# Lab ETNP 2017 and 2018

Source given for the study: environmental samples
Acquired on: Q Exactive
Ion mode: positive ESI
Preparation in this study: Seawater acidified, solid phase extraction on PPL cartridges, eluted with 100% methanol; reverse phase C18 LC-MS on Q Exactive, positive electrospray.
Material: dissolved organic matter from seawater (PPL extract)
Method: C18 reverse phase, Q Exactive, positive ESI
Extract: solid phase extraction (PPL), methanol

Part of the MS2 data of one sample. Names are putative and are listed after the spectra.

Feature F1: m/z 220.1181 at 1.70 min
peaks = [(82.065, 92, "C5H8N+ (C4H10O5 lost)"), (83.049, 257, "C5H7O+ (C4H11NO4 lost)"), (84.044, 256, "C4H6NO+ (C5H12O4 lost)"), (86.060, 57, "C4H8NO+ (C5H10O4 lost)"), (88.076, 33), (98.060, 72, "C5H8NO+ (C4H10O4 lost)"), (100.076, 32), (110.060, 158, "C6H8NO+ (C3H10O4 lost)"), (111.044, 476, "C6H7O2+ (C3H11NO3 lost)"), (112.076, 138, "C6H10NO+ (C3H8O4 lost)"), (113.060, 315, "C6H9O2+ (C3H9NO3 lost)"), (118.086, 110, "C5H12NO2+ (C4H6O3 lost)"), (126.055, 281, "C6H8NO2+ (C3H10O3 lost)"), (126.091, 39), (128.071, 589, "C6H10NO2+ (C3H8O3 lost)"), (132.102, 40), (152.071, 106, "C8H10NO2+ (CH8O3 lost)"), (156.065, 51, "C7H10NO3+ (C2H8O2 lost)"), (156.102, 73, "C8H14NO2+ (CH2O2 + H2O lost)"), (170.081, 999, "C8H12NO3+ (CH6O2 lost)"), (188.092, 197, "C8H14NO4+ (CH4O lost)"), (188.128, 52)]
Feature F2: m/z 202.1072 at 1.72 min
peaks = [(75.044, 709, "C3H7O2+ (C6H9NO2 lost)"), (83.049, 117, "C5H7O+ (C4H9NO3 lost)"), (84.045, 999, "C4H6NO+ (C5H10O3 lost)"), (85.029, 160, "C4H5O2+ (C5H11NO2 lost)"), (86.060, 61, "C4H8NO+ (C5H8O3 lost)"), (97.065, 136, "C6H9O+ (C3H7NO3 lost)"), (98.060, 263, "C5H8NO+ (C4H8O3 lost)"), (99.044, 280, "C5H7O2+ (C4H9NO2 lost)"), (100.076, 114, "C5H10NO+ (C4H6O3 lost)"), (110.060, 116, "C6H8NO+ (C3H8O3 lost)"), (111.044, 158, "C6H7O2+ (C3H9NO2 lost)"), (114.091, 73, "C6H12NO+ (C3H4O3 lost)"), (124.076, 70, "C7H10NO+ (C2H6O3 lost)"), (125.060, 165, "C7H9O2+ (C2H7NO2 lost)"), (126.055, 347, "C6H8NO2+ (C3H8O2 lost)"), (128.071, 62, "C6H10NO2+ (C3H6O2 lost)"), (140.071, 244, "C7H10NO2+ (C2H6O2 lost)"), (142.086, 246, "C7H12NO2+ (C2H4O2 lost)"), (143.070, 71, "C7H11O3+ (C2H5NO lost)"), (152.071, 103, "C8H10NO2+ (CH6O2 lost)"), (184.097, 81, "C9H14NO3+ (H2O lost)"), (202.107, 359, "C9H16NO4+ (precursor)")]
Feature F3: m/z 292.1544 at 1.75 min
peaks = [(95.049, 9, "C6H7O+ (C10H15NO3 lost)"), (98.060, 11, "C5H8NO+ (C11H14O3 lost)"), (110.060, 10, "C6H8NO+ (C10H14O3 lost)"), (111.044, 10, "C6H7O2+ (C10H15NO2 lost)"), (116.071, 23, "C5H10NO2+ (C11H12O2 lost)"), (192.102, 13, "C11H14NO2+ (C5H8O2 lost)"), (202.123, 11, "C13H16NO+ (C3H6O3 lost)"), (204.103, 10, "C12H14NO2+ (C4H8O2 lost)"), (206.118, 10, "C12H16NO2+ (C4H6O2 lost)"), (230.155, 11), (232.134, 11, "C14H18NO2+ (C2H4O2 lost)"), (242.102, 12), (246.114, 13), (246.150, 16), (260.111, 11), (260.151, 11), (264.124, 11), (274.107, 12), (274.144, 23, "C16H20NO3+ (H2O lost)"), (275.102, 13), (275.140, 19), (292.156, 999, "C16H22NO4+ (precursor)")]
Feature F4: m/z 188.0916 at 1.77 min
peaks = [(82.065, 175, "C5H8N+ (C3H6O4 lost)"), (83.049, 597, "C5H7O+ (C3H7NO3 lost)"), (84.044, 740, "C4H6NO+ (C4H8O3 lost)"), (85.029, 30), (86.060, 132, "C4H8NO+ (C4H6O3 lost)"), (98.060, 132, "C5H8NO+ (C3H6O3 lost)"), (99.044, 30), (100.076, 53, "C5H10NO+ (C3H4O3 lost)"), (110.060, 255, "C6H8NO+ (C2H6O3 lost)"), (111.044, 889, "C6H7O2+ (C2H7NO2 lost)"), (114.055, 37), (124.076, 34), (126.055, 514, "C6H8NO2+ (C2H6O2 lost)"), (128.071, 999, "C6H10NO2+ (C2H4O2 lost)"), (129.055, 80, "C6H9O3+ (C2H5NO lost)"), (146.081, 54, "C6H12NO3+ (C2H2O lost)"), (152.071, 174, "C8H10NO2+ (2 H2O lost)"), (156.065, 33), (170.081, 655, "C8H12NO3+ (H2O lost)"), (188.093, 128, "C8H14NO4+ (precursor)")]
Feature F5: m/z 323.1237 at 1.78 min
peaks = [(136.075, 25, "C8H10NO+ (C7H9NO5 lost)"), (140.071, 26, "C7H10NO2+ (C8H9NO4 lost)"), (176.107, 26, "C11H14NO+ (C4H5NO5 lost)"), (188.107, 27, "C12H14NO+ (C3H5NO5 lost)"), (216.102, 40, "C13H14NO2+ (C2H5NO4 lost)"), (218.082, 26, "C12H12NO3+ (C3H7NO3 lost)"), (232.097, 34, "C13H14NO3+ (C2H5NO3 lost)"), (234.113, 36, "C13H16NO3+ (C2H3NO3 lost)"), (244.096, 34, "C14H14NO3+ (CH5NO3 lost)"), (259.111, 60), (261.123, 44, "C14H17N2O3+ (CH2O3 lost)"), (263.103, 54, "C13H15N2O4+ (C2H4O2 lost)"), (277.119, 134, "C14H17N2O4+ (CH2O2 lost)"), (278.103, 39), (279.134, 52, "C14H19N2O4+ (CO2 lost)"), (287.105, 60), (305.077, 62), (305.113, 230, "C15H17N2O5+ (H2O lost)"), (305.149, 65), (306.100, 53), (306.142, 38), (323.124, 999, "C15H19N2O6+ (precursor)")]
Feature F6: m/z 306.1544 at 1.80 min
peaks = [(87.044, 575, "C4H7O2+"), (88.076, 253, "C4H10NO+"), (95.049, 122, "C6H7O+"), (98.060, 274, "C5H8NO+"), (109.065, 130, "C7H9O+ (C6H15NO6 lost)"), (116.071, 599, "C5H10NO2+ (C8H14O5 lost)"), (121.028, 411, "C7H5O2+ (C6H19NO5 lost)"), (126.055, 109, "C6H8NO2+ (C7H16O5 lost)"), (130.086, 999, "C6H12NO2+ (C7H12O5 lost)"), (138.974, 145), (139.039, 104, "C7H7O3+ (C6H17NO4 lost)"), (148.097, 174, "C6H14NO3+ (C7H10O4 lost)"), (181.049, 384), (195.065, 160, "C10H11O4+ (C3H13NO3 lost)"), (239.092, 139, "C12H15O5+ (CH9NO2 lost)"), (256.119, 122, "C12H18NO5+ (CH6O2 lost)"), (261.124, 109), (262.181, 119), (274.129, 774, "C12H20NO6+ (CH4O lost)"), (288.124, 123), (288.143, 125), (289.119, 176)]
Feature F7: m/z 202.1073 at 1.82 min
peaks = [(75.044, 184, "C3H7O2+ (C6H9NO2 lost)"), (83.049, 74, "C5H7O+ (C4H9NO3 lost)"), (84.044, 352, "C4H6NO+ (C5H10O3 lost)"), (85.028, 57, "C4H5O2+ (C5H11NO2 lost)"), (98.060, 922, "C5H8NO+ (C4H8O3 lost)"), (99.044, 115, "C5H7O2+ (C4H9NO2 lost)"), (100.076, 32), (110.060, 87, "C6H8NO+ (C3H8O3 lost)"), (111.044, 92, "C6H7O2+ (C3H9NO2 lost)"), (114.091, 46, "C6H12NO+ (C3H4O3 lost)"), (124.076, 56, "C7H10NO+ (C2H6O3 lost)"), (125.060, 69, "C7H9O2+ (C2H7NO2 lost)"), (126.055, 145, "C6H8NO2+ (C3H8O2 lost)"), (128.071, 69, "C6H10NO2+ (C3H6O2 lost)"), (140.071, 999, "C7H10NO2+ (C2H6O2 lost)"), (142.086, 144, "C7H12NO2+ (C2H4O2 lost)"), (143.070, 49, "C7H11O3+ (C2H5NO lost)"), (170.081, 49, "C8H12NO3+ (CH4O lost)"), (184.097, 58, "C9H14NO3+ (H2O lost)"), (202.107, 188, "C9H16NO4+ (precursor)")]
Feature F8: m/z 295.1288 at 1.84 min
peaks = [(126.055, 72, "C6H8NO2+ (C8H11NO3 lost)"), (136.076, 24, "C8H10NO+ (C6H9NO4 lost)"), (140.071, 24, "C7H10NO2+ (C7H9NO3 lost)"), (188.108, 27, "C12H14NO+ (C2H5NO4 lost)"), (200.091, 26, "C9H14NO4+ (C5H5NO lost)"), (204.103, 24, "C12H14NO2+ (C2H5NO3 lost)"), (206.118, 32, "C12H16NO2+ (C2H3NO3 lost)"), (218.103, 41, "C9H16NO5+ (C5H3N lost)"), (219.057, 34), (231.136, 23), (232.097, 36, "C13H14NO3+ (CH5NO2 lost)"), (233.129, 48, "C13H17N2O2+ (CH2O3 lost)"), (235.109, 39, "C12H15N2O3+ (C2H4O2 lost)"), (249.087, 29, "C12H13N2O4+ (C2H6O lost)"), (249.126, 60), (259.108, 38, "C14H15N2O3+ (2 H2O lost)"), (263.103, 23, "C13H15N2O4+ (CH4O lost)"), (277.083, 53), (277.118, 264, "C14H17N2O4+ (H2O lost)"), (277.154, 67), (278.100, 61), (295.130, 999, "C14H19N2O5+ (precursor)")]
Feature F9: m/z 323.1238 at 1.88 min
peaks = [(110.060, 31, "C6H8NO+"), (111.044, 39, "C6H7O2+"), (122.060, 44, "C7H8NO+"), (145.101, 26, "C11H13+ (C4H6N2O6 lost)"), (188.107, 35, "C12H14NO+ (C3H5NO5 lost)"), (216.102, 37, "C13H14NO2+ (C2H5NO4 lost)"), (232.097, 28, "C13H14NO3+ (C2H5NO3 lost)"), (233.130, 32), (259.111, 57), (260.091, 41, "C14H14NO4+ (CH5NO2 lost)"), (261.123, 75, "C14H17N2O3+ (CH2O3 lost)"), (263.102, 37, "C13H15N2O4+ (C2H4O2 lost)"), (277.118, 159, "C14H17N2O4+ (CH2O2 lost)"), (278.099, 57), (279.135, 54, "C14H19N2O4+ (CO2 lost)"), (287.102, 28, "C15H15N2O4+ (2 H2O lost)"), (288.087, 32, "C15H14NO5+ (H2O + NH3 lost)"), (305.077, 56), (305.113, 354, "C15H17N2O5+ (H2O lost)"), (305.149, 100), (306.099, 62), (323.124, 999, "C15H19N2O6+ (precursor)")]
Feature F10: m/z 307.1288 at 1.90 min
peaks = [(87.044, 20, "C4H7O2+"), (116.071, 19, "C5H10NO2+ (C10H9NO3 lost)"), (130.086, 27, "C6H12NO2+ (C9H7NO3 lost)"), (201.103, 16), (216.103, 19, "C13H14NO2+ (C2H5NO3 lost)"), (243.113, 21, "C14H15N2O2+ (CH2O2 + H2O lost)"), (244.097, 21, "C14H14NO3+ (CH5NO2 lost)"), (245.128, 51, "C14H17N2O2+ (CH2O3 lost)"), (246.113, 17, "C14H16NO3+ (CH3NO2 lost)"), (247.120, 22, "C14H17NO3+•"), (261.123, 55, "C14H17N2O3+ (CH2O2 lost)"), (262.106, 18), (263.103, 19, "C13H15N2O4+ (C2H4O lost)"), (263.140, 39, "C14H19N2O3+ (CO2 lost)"), (272.091, 16, "C15H14NO4+ (H2O + NH3 lost)"), (275.133, 19), (279.134, 19, "C14H19N2O4+ (CO lost)"), (289.082, 46), (289.119, 136, "C15H17N2O4+ (H2O lost)"), (289.155, 58), (290.103, 27, "C15H16NO5+ (NH3 lost)"), (307.131, 999, "C15H19N2O5+ (precursor)")]
Feature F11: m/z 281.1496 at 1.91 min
peaks = [(95.049, 6), (110.060, 7), (124.076, 15, "C7H10NO+ (C7H11NO3 lost)"), (140.070, 6), (148.076, 7), (190.086, 8, "C11H12NO2+ (C3H9NO2 lost)"), (192.102, 7), (217.099, 7), (218.118, 6), (219.114, 10), (220.097, 8, "C12H14NO3+ (C2H7NO lost)"), (221.129, 14, "C12H17N2O2+ (C2H4O2 lost)"), (235.107, 15, "C12H15N2O3+ (C2H6O lost)"), (235.147, 8), (236.092, 12, "C12H14NO4+ (C2H7N lost)"), (245.129, 176, "C14H17N2O2+ (2 H2O lost)"), (249.123, 6), (263.103, 41), (263.139, 197, "C14H19N2O3+ (H2O lost)"), (264.087, 18), (264.123, 7), (281.151, 999, "C14H21N2O4+ (precursor)")]
Feature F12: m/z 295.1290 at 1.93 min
peaks = [(84.045, 24, "C4H6NO+"), (124.076, 33, "C7H10NO+ (C7H9NO4 lost)"), (126.055, 93, "C6H8NO2+ (C8H11NO3 lost)"), (161.096, 27, "C11H13O+ (C3H6N2O4 lost)"), (204.103, 23, "C12H14NO2+ (C2H5NO3 lost)"), (205.098, 25, "C11H13N2O2+ (C3H6O3 lost)"), (218.103, 50, "C9H16NO5+ (C5H3N lost)"), (231.113, 32, "C13H15N2O2+ (CH2O2 + H2O lost)"), (232.097, 28, "C13H14NO3+ (CH5NO2 lost)"), (233.129, 47, "C13H17N2O2+ (CH2O3 lost)"), (234.113, 27, "C13H16NO3+ (CH3NO2 lost)"), (235.107, 23, "C12H15N2O3+ (C2H4O2 lost)"), (249.087, 26, "C12H13N2O4+ (C2H6O lost)"), (249.124, 64, "C13H17N2O3+ (CH2O2 lost)"), (250.108, 25, "C13H16NO4+ (CH3NO lost)"), (251.139, 34, "C13H19N2O3+ (CO2 lost)"), (259.108, 36, "C14H15N2O3+ (2 H2O lost)"), (277.082, 46), (277.119, 216, "C14H17N2O4+ (H2O lost)"), (277.155, 54), (278.103, 55, "C14H16NO5+ (NH3 lost)"), (295.129, 999, "C14H19N2O5+ (precursor)")]
Feature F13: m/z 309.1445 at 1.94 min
peaks = [(95.049, 24, "C6H7O+"), (110.060, 31, "C6H8NO+ (C9H13NO4 lost)"), (124.076, 29, "C7H10NO+ (C8H11NO4 lost)"), (124.112, 33, "C8H14N+ (C7H7NO5 lost)"), (136.076, 25, "C8H10NO+ (C7H11NO4 lost)"), (235.108, 24, "C12H15N2O3+ (C3H6O2 lost)"), (246.113, 33, "C14H16NO3+ (CH5NO2 lost)"), (247.108, 25, "C13H15N2O3+ (C2H6O2 lost)"), (247.144, 35, "C14H19N2O2+ (CH2O3 lost)"), (249.123, 22, "C13H17N2O3+ (C2H4O2 lost)"), (263.105, 55), (263.140, 51, "C14H19N2O3+ (CH2O2 lost)"), (265.119, 29, "C13H17N2O4+ (C2H4O lost)"), (273.085, 22), (273.121, 28), (274.108, 25, "C15H16NO4+ (H2O + NH3 lost)"), (277.119, 21, "C14H17N2O4+ (CH4O lost)"), (291.098, 162), (291.134, 172, "C15H19N2O4+ (H2O lost)"), (291.169, 27), (292.121, 53), (309.146, 999, "C15H21N2O5+ (precursor)")]
Feature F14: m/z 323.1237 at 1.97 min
peaks = [(83.049, 38, "C5H7O+"), (110.060, 38, "C6H8NO+"), (111.044, 39, "C6H7O2+"), (118.086, 38, "C5H12NO2+"), (122.060, 66, "C7H8NO+"), (188.107, 42, "C12H14NO+ (C3H5NO5 lost)"), (216.102, 35, "C13H14NO2+ (C2H5NO4 lost)"), (233.129, 37, "C13H17N2O2+ (C2H2O4 lost)"), (234.112, 35, "C13H16NO3+ (C2H3NO3 lost)"), (259.110, 59), (260.092, 40, "C14H14NO4+ (CH5NO2 lost)"), (261.123, 44, "C14H17N2O3+ (CH2O3 lost)"), (262.109, 36), (263.103, 52, "C13H15N2O4+ (C2H4O2 lost)"), (277.118, 123, "C14H17N2O4+ (CH2O2 lost)"), (278.103, 43, "C14H16NO5+ (CH3NO lost)"), (279.136, 38), (287.101, 49), (305.113, 313, "C15H17N2O5+ (H2O lost)"), (305.150, 110), (306.099, 71), (323.124, 999, "C15H19N2O6+ (precursor)")]
Feature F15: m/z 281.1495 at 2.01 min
peaks = [(221.129, 10), (245.128, 298, "C14H17N2O2+ (2 H2O lost)"), (263.105, 19), (263.139, 226, "C14H19N2O3+ (H2O lost)"), (281.150, 999, "C14H21N2O4+ (precursor)")]
Feature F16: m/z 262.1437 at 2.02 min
peaks = [(86.060, 6, "C4H8NO+ (C11H12O2 lost)"), (98.060, 5, "C5H8NO+ (C10H12O2 lost)"), (111.044, 6, "C6H7O2+ (C9H13NO lost)"), (124.076, 7, "C7H10NO+ (C8H10O2 lost)"), (126.055, 10, "C6H8NO2+ (C9H12O lost)"), (134.060, 7, "C8H8NO+ (C7H12O2 lost)"), (138.055, 6, "C7H8NO2+ (C8H12O lost)"), (152.071, 14, "C8H10NO2+ (C7H10O lost)"), (188.092, 7), (188.107, 5, "C12H14NO+ (C3H6O2 lost)"), (198.128, 6, "C14H16N+ (CH2O2 + H2O lost)"), (200.143, 6, "C14H18N+ (CH2O3 lost)"), (202.086, 9, "C12H12NO2+ (C3H8O lost)"), (212.092, 6), (216.139, 10, "C14H18NO+ (CH2O2 lost)"), (217.134, 6), (218.118, 8, "C13H16NO2+ (C2H4O lost)"), (226.123, 5, "C15H16NO+ (2 H2O lost)"), (230.102, 18), (244.096, 5), (244.134, 35, "C15H18NO2+ (H2O lost)"), (262.144, 999, "C15H20NO3+ (precursor)")]
Feature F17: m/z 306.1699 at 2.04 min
peaks = [(87.044, 61, "C4H7O2+"), (88.076, 29, "C4H10NO+"), (98.060, 24, "C5H8NO+"), (116.071, 17, "C5H10NO2+ (C12H14O2 lost)"), (121.029, 30, "C7H5O2+ (C10H19NO2 lost)"), (130.086, 127, "C6H12NO2+ (C11H12O2 lost)"), (139.039, 13, "C7H7O3+ (C10H17NO lost)"), (148.097, 30, "C6H14NO3+ (C11H10O lost)"), (153.054, 11, "C8H9O3+ (C9H15NO lost)"), (181.050, 24, "C9H9O4+ (C8H15N lost)"), (195.065, 11, "C10H11O4+ (C7H13N lost)"), (206.118, 12, "C12H16NO2+ (C5H8O2 lost)"), (247.071, 19), (256.118, 11), (261.124, 12), (262.152, 13), (262.181, 12), (274.128, 56), (288.126, 40), (288.160, 15, "C17H22NO3+ (H2O lost)"), (289.120, 18), (306.170, 999, "C17H24NO4+ (precursor)")]
Feature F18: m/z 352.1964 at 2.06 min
peaks = [(85.029, 74, "C4H5O2+"), (86.060, 86, "C4H8NO+"), (88.076, 468, "C4H10NO+"), (98.060, 198, "C5H8NO+"), (112.076, 653, "C6H10NO+"), (114.092, 150, "C6H12NO+"), (118.086, 999, "C5H12NO2+"), (124.076, 67, "C7H10NO+"), (128.107, 117, "C7H14NO+"), (132.102, 405, "C6H14NO2+"), (142.086, 180, "C7H12NO2+"), (156.102, 185, "C8H14NO2+ (C7H16O6 lost)"), (160.097, 101, "C7H14NO3+ (C8H16O5 lost)"), (174.112, 611, "C8H16NO3+ (C7H14O5 lost)"), (291.135, 73), (306.100, 92), (307.129, 68), (316.125, 73), (320.171, 309, "C14H26NO7+ (CH4O lost)"), (334.096, 175), (334.131, 186), (335.124, 183)]
Feature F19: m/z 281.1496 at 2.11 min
peaks = [(221.129, 10), (235.109, 10), (245.128, 287, "C14H17N2O2+ (2 H2O lost)"), (263.105, 15), (263.139, 214, "C14H19N2O3+ (H2O lost)"), (264.123, 19, "C14H18NO4+ (NH3 lost)"), (281.150, 999, "C14H21N2O4+ (precursor)")]
Feature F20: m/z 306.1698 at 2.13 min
peaks = [(87.044, 32, "C4H7O2+"), (88.076, 24, "C4H10NO+"), (98.060, 21, "C5H8NO+"), (111.044, 15, "C6H7O2+ (C11H17NO2 lost)"), (121.028, 45, "C7H5O2+ (C10H19NO2 lost)"), (130.086, 72, "C6H12NO2+ (C11H12O2 lost)"), (139.039, 12, "C7H7O3+ (C10H17NO lost)"), (140.071, 13, "C7H10NO2+ (C10H14O2 lost)"), (148.097, 12, "C6H14NO3+ (C11H10O lost)"), (181.050, 33, "C9H9O4+ (C8H15N lost)"), (195.065, 21, "C10H11O4+ (C7H13N lost)"), (247.070, 19), (260.093, 12), (261.124, 16), (262.148, 14), (262.182, 13), (265.118, 16), (274.129, 41), (288.123, 25), (288.160, 21, "C17H22NO3+ (H2O lost)"), (289.119, 21), (306.171, 999, "C17H24NO4+ (precursor)")]
Feature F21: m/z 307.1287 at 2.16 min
peaks = [(107.086, 14, "C8H11+"), (122.060, 20, "C7H8NO+ (C8H11NO4 lost)"), (124.076, 28, "C7H10NO+ (C8H9NO4 lost)"), (126.055, 15, "C6H8NO2+ (C9H11NO3 lost)"), (145.101, 15, "C11H13+ (C4H6N2O5 lost)"), (159.080, 14, "C11H11O+ (C4H8N2O4 lost)"), (163.086, 14, "C9H11N2O+ (C6H8O4 lost)"), (173.096, 20, "C12H13O+ (C3H6N2O4 lost)"), (201.140, 14), (218.118, 19, "C13H16NO2+ (C2H3NO3 lost)"), (219.114, 35, "C12H15N2O2+ (C3H4O3 lost)"), (245.130, 71), (247.109, 22, "C13H15N2O3+ (C2H4O2 lost)"), (261.123, 63, "C14H17N2O3+ (CH2O2 lost)"), (262.107, 25, "C14H16NO4+ (CH3NO lost)"), (263.139, 30, "C14H19N2O3+ (CO2 lost)"), (271.107, 26), (289.080, 31), (289.118, 155, "C15H17N2O4+ (H2O lost)"), (289.154, 42), (290.103, 26, "C15H16NO5+ (NH3 lost)"), (307.130, 999, "C15H19N2O5+ (precursor)")]
Feature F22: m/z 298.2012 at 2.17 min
peaks = [(80.050, 97, "C5H6N+"), (83.086, 93, "C6H11+"), (88.039, 98, "C3H6NO2+"), (95.086, 74, "C7H11+"), (113.096, 44, "C7H13O+ (C9H15NO3 lost)"), (121.101, 49, "C9H13+ (C7H15NO4 lost)"), (126.055, 376, "C6H8NO2+ (C10H20O2 lost)"), (137.096, 126, "C9H13O+ (C7H15NO3 lost)"), (152.071, 40, "C8H10NO2+ (C8H18O2 lost)"), (164.107, 120, "C10H14NO+ (C6H14O3 lost)"), (168.102, 319, "C9H14NO2+ (C7H14O2 lost)"), (186.112, 723, "C9H16NO3+ (C7H12O lost)"), (193.159, 72, "C13H21O+ (C3H7NO3 lost)"), (222.150, 42), (240.160, 54, "C13H22NO3+ (C3H6O lost)"), (264.122, 63), (280.082, 52), (280.121, 81), (280.156, 92), (280.191, 442, "C16H26NO3+ (H2O lost)"), (281.112, 59), (298.201, 999, "C16H28NO4+ (precursor)")]
Feature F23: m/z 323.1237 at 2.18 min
peaks = [(110.060, 34, "C6H8NO+"), (124.076, 30, "C7H10NO+ (C8H9NO5 lost)"), (188.107, 33, "C12H14NO+ (C3H5NO5 lost)"), (232.097, 32, "C13H14NO3+ (C2H5NO3 lost)"), (233.129, 53, "C13H17N2O2+ (C2H2O4 lost)"), (234.112, 60, "C13H16NO3+ (C2H3NO3 lost)"), (259.106, 40), (260.092, 41, "C14H14NO4+ (CH5NO2 lost)"), (261.124, 63, "C14H17N2O3+ (CH2O3 lost)"), (262.107, 33, "C14H16NO4+ (CH3NO2 lost)"), (263.104, 52), (263.140, 31), (277.118, 153, "C14H17N2O4+ (CH2O2 lost)"), (278.102, 36, "C14H16NO5+ (CH3NO lost)"), (279.134, 45, "C14H19N2O4+ (CO2 lost)"), (287.101, 52), (288.087, 30, "C15H14NO5+ (H2O + NH3 lost)"), (305.113, 281, "C15H17N2O5+ (H2O lost)"), (305.150, 136), (306.098, 88, "C15H16NO6+ (NH3 lost)"), (306.142, 41), (323.124, 999, "C15H19N2O6+ (precursor)")]
Feature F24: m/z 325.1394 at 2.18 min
peaks = [(110.060, 32, "C6H8NO+"), (124.076, 32, "C7H10NO+"), (173.096, 34, "C12H13O+ (C3H8N2O5 lost)"), (218.082, 32), (220.097, 36, "C12H14NO3+ (C3H7NO3 lost)"), (234.113, 35), (246.113, 36, "C14H16NO3+ (CH5NO3 lost)"), (261.125, 53), (262.108, 56, "C14H16NO4+ (CH5NO2 lost)"), (263.138, 34, "C14H19N2O3+ (CH2O3 lost)"), (264.123, 33, "C14H18NO4+ (CH3NO2 lost)"), (265.119, 48, "C13H17N2O4+ (C2H4O2 lost)"), (279.134, 98, "C14H19N2O4+ (CH2O2 lost)"), (280.120, 37), (289.117, 56), (290.103, 43, "C15H16NO5+ (H2O + NH3 lost)"), (293.114, 31, "C14H17N2O5+ (CH4O lost)"), (307.091, 74), (307.129, 261, "C15H19N2O5+ (H2O lost)"), (307.166, 44), (308.111, 126), (325.140, 999, "C15H21N2O6+ (precursor)")]
Feature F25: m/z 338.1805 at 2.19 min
peaks = [(87.044, 299, "C4H7O2+"), (94.065, 80, "C6H8N+"), (98.060, 299, "C5H8NO+"), (114.092, 112, "C6H12NO+"), (130.086, 766, "C6H12NO2+"), (142.086, 134, "C7H12NO2+ (C7H16O6 lost)"), (144.102, 86, "C7H14NO2+ (C7H14O6 lost)"), (146.081, 86, "C6H12NO3+ (C8H16O5 lost)"), (160.097, 325, "C7H14NO3+ (C7H14O5 lost)"), (172.097, 90, "C8H14NO3+ (C6H14O5 lost)"), (204.123, 81, "C9H18NO4+ (C5H10O4 lost)"), (274.108, 83), (288.144, 228, "C13H22NO6+ (CH6O2 lost)"), (292.122, 110), (293.116, 79), (302.105, 87), (306.155, 999, "C13H24NO7+ (CH4O lost)"), (320.117, 274), (320.158, 159), (320.187, 78), (321.107, 195), (321.145, 128)]

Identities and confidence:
F1 (220.1181): Ion C9H18NO5+, likely [M+H]+ of C9H17NO5; structure open. Class: Organooxygen compounds. (p = 0.97)
F2 (202.1072): Composition C9H16NO4+; not identified further. (p = 1.00)
F3 (292.1544): Composition C16H22NO4+; not identified further.
F4 (188.0916): Composition C8H14NO4+; not identified further. May be an in-source fragment. (p = 1.00)
F5 (323.1237): Composition C15H19N2O6+; not identified further.
F6 (306.1544): Tentative composition C13H24NO7+. (p = 0.52)
F7 (202.1073): Composition C9H16NO4+; not identified further. (p = 1.00)
F8 (295.1288): Composition C14H19N2O5+; not identified further.
F9 (323.1238): Composition C15H19N2O6+; not identified further. (p = 0.99)
F10 (307.1288): Composition C15H19N2O5+; not identified further.
F11 (281.1496): Composition C14H21N2O4+; not identified further. (p = 0.99).
Chance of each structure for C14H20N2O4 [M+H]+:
NCCCC(NC(Cc1ccccc1)C(=O)O)C(=O)O 0.16
2,5-bis(propylamino)terephthalic acid, CCCNc1cc(C(=O)O)c(NCCC)cc1C(=O)O 0.09
not listed 0.75
F12 (295.1290): Composition C14H19N2O5+; not identified further. (p = 1.00)
F13 (309.1445): Composition C15H21N2O5+; not identified further.
F14 (323.1237): Composition C15H19N2O6+; not identified further. (p = 0.99)
F15 (281.1495): Composition C14H21N2O4+; not identified further. (p = 0.99).
Chance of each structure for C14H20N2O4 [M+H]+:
NCCCC(NC(Cc1ccccc1)C(=O)O)C(=O)O 0.16
2,5-bis(propylamino)terephthalic acid, CCCNc1cc(C(=O)O)c(NCCC)cc1C(=O)O 0.09
not listed 0.75
F16 (262.1437): Composition C15H20NO3+; not identified further.
F17 (306.1699): Composition C17H24NO4+; not identified further. (p = 0.99)
F18 (352.1964): Ion C15H30NO8+, likely [M+H]+ of C15H29NO8; structure open.
F19 (281.1496): Composition C14H21N2O4+; not identified further. (p = 0.99).
Chance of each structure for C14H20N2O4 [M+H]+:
NCCCC(NC(Cc1ccccc1)C(=O)O)C(=O)O 0.16
2,5-bis(propylamino)terephthalic acid, CCCNc1cc(C(=O)O)c(NCCC)cc1C(=O)O 0.09
not listed 0.75
F20 (306.1698): Composition C17H24NO4+; not identified further.
F21 (307.1287): Composition C15H19N2O5+; not identified further. (p = 1.00)
F22 (298.2012): Composition C16H28NO4+; not identified further.
F23 (323.1237): Composition C15H19N2O6+; not identified further.
F24 (325.1394): Composition C15H21N2O6+; not identified further. (p = 0.99)
F25 (338.1805): Ion C14H28NO8+, likely [M+H]+ of C14H27NO8; structure open. (p = 0.94)
